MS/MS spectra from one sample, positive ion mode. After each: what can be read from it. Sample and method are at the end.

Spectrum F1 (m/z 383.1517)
383.152 100 precursor
337.110 24 C20H18ClN2O+
301.140 11
267.080 8 C17H14ClN+•
259.132 4
366.290 3
294.108 3
266.071 3 C17H13ClN+
302.141 3
280.088 3 C18H15ClN+
ID: Likely formula C22H23ClN2O2 ([M+H]+, ion C22H24ClN2O2+). Estimated probability 0.93. It comes off at 59 s.

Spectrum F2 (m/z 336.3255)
336.327 100 precursor
319.299 46 C22H39O+
301.289 11 C22H37+
95.085 4 C7H11+
109.100 4 C8H13+
81.071 3 C6H9+
69.072 3
135.116 3 C10H15+
83.087 2
133.099 2
ID: Composition C22H42NO+; not identified further. Estimated probability 1.00. It comes off at 230 s.

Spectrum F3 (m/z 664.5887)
664.595 100
629.550 96 C41H73O4+
646.613 92
608.389 45
552.331 33
496.265 27
264.268 26 C18H34N+
647.552 24
339.286 23
628.604 22
ID: Precursor ion composition C41H78NO5+; no structure assigned. It comes off at 490 s.

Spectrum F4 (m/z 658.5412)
658.541 100 precursor
337.274 63 C21H37O3+
641.516 34 C41H69O5+
339.289 19 C21H39O3+
623.504 16 C41H67O4+
361.275 13 C26H35N+•
287.238 8 C20H31O+
269.225 5 C20H29+
203.180 3 C15H23+
285.224 3
ID: Composition C41H72NO5+; not identified further. Estimated probability 1.00. It comes off at 433 s.

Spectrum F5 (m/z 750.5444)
750.546 100 precursor
609.525 31 C41H69O3+
387.288 29 C25H39O3+
364.261 11
361.273 6 C23H37O3+
390.279 4 C27H36NO+
510.294 2 C27H45NO6P+
732.524 1
279.270 1
484.287 1
ID: Likely formula C43H76NO7P ([M+H]+, ion C43H77NO7P+). Estimated probability 0.99. It comes off at 400 s.

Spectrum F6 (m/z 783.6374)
184.073 100 C5H15NO4P+
185.076 12
781.081 3
124.999 2
ID: Likely formula C45H87N2O6P ([M+H]+, ion C45H88N2O6P+). Likely class: Sphingolipids. Estimated probability 0.95. It comes off at 384 s.

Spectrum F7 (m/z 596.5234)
561.489 100 C36H65O4+
543.476 58 C36H63O3+
579.500 52 C36H67O5+
596.522 32 precursor
525.467 16 C36H61O2+
515.484 5 C35H63O2+
281.245 3
ID: Likely formula C36H66O5 ([M+NH4]+, ion C36H70NO5+). Estimated probability 0.70. It comes off at 213 s.

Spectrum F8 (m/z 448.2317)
297.130 100 C15H21O6+
133.064 89 C9H9O+
431.206 72 C24H31O7+
448.235 23 precursor
279.120 22 C15H19O5+
431.316 13
151.072 4
413.196 4 C24H29O6+
129.054 4
105.067 4
ID: Likely formula C24H30O7 ([M+NH4]+, ion C24H34NO7+). Estimated probability 0.97. It comes off at 39 s.

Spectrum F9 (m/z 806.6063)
786.597 100
184.073 54 C5H15NO4P+
502.334 4
507.358 3
506.362 3
651.536 2
ID: The ion is best explained as C47H85NO7P+. It comes off at 409 s.

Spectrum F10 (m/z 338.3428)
338.342 100 precursor
321.315 29 C22H41O+
303.305 17 C22H39+
83.086 5 C6H11+
135.116 5 C10H15+
97.101 4 C7H13+
69.071 4
149.132 4 C11H17+
121.101 4 C9H13+
57.072 3
ID: Composition C22H44NO+; not identified further. Estimated probability 1.00. It comes off at 270 s.

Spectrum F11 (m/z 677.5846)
677.580 100 precursor
579.520 16
59.062 11
579.544 2 C36H71N2O3+
407.256 2
ID: Composition C41H77N2O5+; not identified further. Another ion of the same compound would help confirm this. Estimated probability 0.93. It comes off at 459 s.

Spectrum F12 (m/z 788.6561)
184.073 100 C5H15NO4P+
185.075 58
186.077 32
786.091 16
125.000 7 C2H6O4P+
525.373 3
86.097 3
ID: Lipid: PC O-37:1 (C45H90NO7P, [M+H]+). It comes off at 413 s.

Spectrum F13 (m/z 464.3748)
223.168 100 C14H23O2+
447.346 83 C28H47O4+
464.371 82 precursor
429.336 29 C28H45O3+
205.157 24 C14H21O+
411.326 23 C28H43O2+
163.146 19
187.147 12 C14H19+
401.339 10 C27H45O2+
393.313 7 C28H41O+
ID: Ion formula probably C28H50NO4+. Estimated probability 0.81. It comes off at 103 s.

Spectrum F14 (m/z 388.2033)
105.070 100
106.074 56
121.064 15 C8H9O+
122.069 9
371.319 7
268.127 6
282.111 5 C17H16NO3+
281.100 5
370.169 5
129.054 4 C6H9O3+
ID: Formula C21H26FN3O3 ([M+H]+), rings plus double bonds: 10. No structure assigned. It comes off at 31 s.

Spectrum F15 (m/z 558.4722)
281.249 100 C18H33O2+
317.268 68 C18H37O4+
558.469 61 precursor
523.436 47 C32H59O5+
541.448 40 C32H61O6+
299.257 28 C18H35O3+
505.425 22 C32H57O4+
263.236 14 C18H31O+
245.225 10 C18H29+
207.175 9 C14H23O+
ID: Ion formula probably C32H64NO6+. Estimated probability 0.89. It comes off at 114 s.

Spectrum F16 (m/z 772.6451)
772.638 100 precursor
549.485 28
501.396 10
499.383 8
184.072 5
754.557 3
755.643 3
527.417 2
712.582 2 C43H79NNaO5+
687.590 2
ID: Composition C46H87NNaO6+; not identified further. Another ion of the same compound would help confirm this. Estimated probability 0.97. It comes off at 557 s.

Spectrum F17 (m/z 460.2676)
460.272 100 precursor
425.232 40 C26H33O5+
443.245 29 C26H35O6+
119.085 26 C9H11+
309.169 25 C17H25O5+
415.212 20 C24H31O6+
135.079 15 C9H11O+
249.111 12 C14H17O4+
400.201 10
147.116 7 C11H15+
ID: Likely formula C26H34O6 ([M+NH4]+, ion C26H38NO6+). Estimated probability 0.92. It comes off at 57 s.

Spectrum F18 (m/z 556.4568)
521.416 100 C32H57O5+
539.430 47 C32H59O6+
503.409 29 C32H55O4+
556.450 24 precursor
391.359 9 C26H47O2+
485.396 6 C32H53O3+
375.362 5 C26H47O+
498.349 4
467.386 3
457.402 3
ID: Ion formula probably C32H62NO6+. Estimated probability 0.59. It comes off at 82 s.
Chance of each structure for C32H58O6 [M+NH4]+: 0.34 13,20-dioxodotriacontanedioic acid, O=C(O)CCCCCCCCCCCC(=O)CCCCCCC(=O)CCCCCCCCCCCC(=O)O; 0.66 not listed

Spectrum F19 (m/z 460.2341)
443.206 100 C25H31O7+
119.085 64 C9H11+
415.212 57 C24H31O6+
135.080 15 C9H11O+
281.143 7
380.341 4
309.128 4
147.115 4
129.053 3
107.085 2
ID: Likely formula C25H30O7 ([M+NH4]+, ion C25H34NO7+). Estimated probability 0.92. It comes off at 46 s.

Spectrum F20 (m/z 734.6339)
734.626 100 precursor
601.527 18
437.361 17 C27H49O4+
435.345 12 C27H47O4+
463.379 8 C29H51O4+
633.634 6
519.439 6 C33H59O4+
184.073 6 C9H12O4+•
573.492 6
674.638 5
ID: Precursor ion composition C45H84NO6+; no structure assigned. It comes off at 535 s.

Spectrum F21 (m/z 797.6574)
184.073 100 C5H15NO4P+
786.600 61
608.570 19
185.076 13
787.607 9
749.506 7
625.518 5
795.078 4
ID: Composition C46H90N2O6P+; not identified further. Estimated probability 0.97. It comes off at 414 s.

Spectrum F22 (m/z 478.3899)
88.112 100 C5H14N+
478.390 83 precursor
427.820 6
88.076 2
ID: Composition C29H52NO4+; not identified further. Estimated probability 0.97. It comes off at 477 s.

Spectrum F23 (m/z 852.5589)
575.504 100
852.546 23
835.532 15 C43H80O13P+
ID: Composition C43H83NO13P+; not identified further. Estimated probability 0.97. It comes off at 318 s.

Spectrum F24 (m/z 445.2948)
445.297 100 precursor
271.206 32 C19H27O+
253.194 15 C19H25+
59.062 6
157.097 3
427.278 3
159.117 2 C12H15+
409.279 2
131.085 2 C10H11+
173.134 1
ID: Likely formula C27H40O5 ([M+H]+, ion C27H41O5+). Likely class: Steroids and steroid derivatives. Estimated probability 0.95. It comes off at 41 s.

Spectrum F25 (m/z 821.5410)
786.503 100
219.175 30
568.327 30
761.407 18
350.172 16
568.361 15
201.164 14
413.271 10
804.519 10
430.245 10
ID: Unknown. It comes off at 274 s.

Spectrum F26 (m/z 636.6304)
618.620 100 C41H80NO2+
636.628 35 precursor
278.285 24 C19H36N+
264.268 20 C18H34N+
600.610 9 C41H78NO+
282.279 3
296.296 3
266.284 2
588.608 2
ID: Likely formula C41H81NO3 ([M+H]+, ion C41H82NO3+). Estimated probability 0.99. It comes off at 515 s.

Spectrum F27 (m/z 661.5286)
520.510 100 C34H66NO2+
661.532 82 precursor
502.499 35 C34H64NO+
643.523 12
264.269 10 C18H34N+
600.474 5 C34H67NO5P+
280.265 4
ID: Formula only (level 4): C36H73N2O6P, [M+H]+. It comes off at 354 s.

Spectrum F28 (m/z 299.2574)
281.246 100 C18H33O2+
299.257 73 precursor
187.000 62
130.936 48
245.226 40 C18H29+
253.253 24 C17H33O+
243.062 19
263.235 19 C18H31O+
95.086 17 C7H11+
180.977 16
ID: Likely formula C18H34O3 ([M+H]+, ion C18H35O3+). Estimated probability 0.93. It comes off at 173 s.
Chance of each structure for C18H34O3 [M+H]+: 0.16 10-Oxooctadecanoic acid, CCCCCCCCC(=O)CCCCCCCCC(=O)O; 0.07 FA 18:1+1O, CCCCCCCCC1OC1CCCCCCCC(=O)O; 0.04 9-Oxooctadecanoic acid, CCCCCCCCCC(=O)CCCCCCCC(=O)O; 0.04 8-oxo-octadecanoic acid, CCCCCCCCCCC(=O)CCCCCCC(=O)O; 0.69 not listed

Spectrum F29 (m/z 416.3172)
416.316 100 precursor
343.228 42 C22H31O3+
135.079 35
287.165 25 C18H23O3+
191.143 21 C13H19O+
193.120 16 C12H17O2+
247.205 14 C17H27O+
249.185 11 C16H25O2+
399.344 11
88.111 5
ID: Composition C26H42NO3+; not identified further. Likely class: Benzene and substituted derivatives. Estimated probability 0.93. It comes off at 257 s.
Chance of each structure for C26H38O3 [M+NH4]+: 0.11 CC(C)(C)c1ccc(OCCCOCCCOc2ccc(C(C)(C)C)cc2)cc1 (in silico); 0.89 not listed

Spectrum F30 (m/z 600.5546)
565.521 100 C36H69O4+
327.288 35 C20H39O3+
313.274 35 C19H37O3+
383.318 12
299.264 11
439.375 9
583.532 8
415.249 6
341.305 6 C21H41O3+
277.220 5
ID: [M+NH4]+ of DG 16:0_17:0, C36H70O5 (rule-based lipid annotation). It comes off at 484 s.

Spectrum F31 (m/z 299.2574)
281.246 100 C18H33O2+
299.260 40 precursor
263.239 19
187.002 18
130.938 12
245.226 8 C18H29+
253.250 8 C17H33O+
235.245 6
123.116 4 C9H15+
95.086 4 C7H11+
ID: Likely formula C18H34O3 ([M+H]+, ion C18H35O3+). Estimated probability 0.97. It comes off at 61 s.
Chance of each structure for C18H34O3 [M+H]+: 0.16 10-Oxooctadecanoic acid, CCCCCCCCC(=O)CCCCCCCCC(=O)O; 0.07 FA 18:1+1O, CCCCCCCCC1OC1CCCCCCCC(=O)O; 0.04 9-Oxooctadecanoic acid, CCCCCCCCCC(=O)CCCCCCCC(=O)O; 0.04 8-oxo-octadecanoic acid, CCCCCCCCCCC(=O)CCCCCCC(=O)O; 0.69 not listed

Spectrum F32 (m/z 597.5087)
219.174 100 C15H23O+
562.497 11 C36H66O4+•
579.499 11 C36H67O5+
580.501 5
580.381 5
544.472 4
203.143 3
281.248 3
561.484 2
580.359 2
ID: Composition C36H69O6+; not identified further. Another ion of the same compound would help confirm this. Estimated probability 0.93. It comes off at 185 s.

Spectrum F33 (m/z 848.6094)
730.539 100 C44H74O8+•
830.604 63
506.493 56 C33H64NO2+
184.071 20
731.541 19
524.501 13 C33H66NO3+
250.253 12 C17H32N+
488.483 10 C33H62NO+
752.512 6 C38H74NO13+
789.505 5
ID: Likely formula C45H85NO13 ([M+H]+, ion C45H86NO13+). Likely class: Sphingolipids. Estimated probability 0.91. It comes off at 334 s.

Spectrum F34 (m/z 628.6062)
628.602 100 precursor
262.252 14 C18H32N+
264.267 13 C18H34N+
610.591 7 C42H76NO+
593.543 3
282.278 2 C18H36NO+
626.612 2
280.265 2
598.579 1
252.264 1
ID: Composition C42H78NO2+; not identified further. Estimated probability 0.99. It comes off at 487 s.

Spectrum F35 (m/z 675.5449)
675.544 100 precursor
184.072 81 C5H15NO4P+
657.535 11 C37H74N2O5P+
124.999 6
673.393 6
86.097 3
ID: [M+H]+ of SM 32:1;O2, C37H75N2O6P (rule-based lipid annotation). It comes off at 305 s.

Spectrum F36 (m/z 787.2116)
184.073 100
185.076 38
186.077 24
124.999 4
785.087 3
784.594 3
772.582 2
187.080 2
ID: Unassigned. It comes off at 386 s.

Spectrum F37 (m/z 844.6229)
844.623 100 precursor
786.599 18
184.073 15 C5H15NO4P+
761.589 13
369.351 1 C27H45+
760.596 1 C46H83NO5P+
760.571 1
836.610 1
835.623 1
ID: ether phosphatidylcholine; PC O-42:8; C50H86NO7P; [M+H]+. It comes off at 402 s.

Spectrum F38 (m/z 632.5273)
632.523 100 precursor
337.273 66 C21H37O3+
615.497 58 C39H67O5+
597.487 49 C39H65O4+
335.262 30 C24H33N+•
243.212 7 C18H27+
339.285 6
261.218 5
333.246 4
263.240 3
ID: Composition C39H70NO5+; not identified further. Estimated probability 1.00. It comes off at 418 s.

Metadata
Organism: Homo sapiens
Sample: neuropathy: no neuropathy; clinical group: Diabetic; material: plasma; method: reversed-phase LC-MS QTOF positive mode
Study: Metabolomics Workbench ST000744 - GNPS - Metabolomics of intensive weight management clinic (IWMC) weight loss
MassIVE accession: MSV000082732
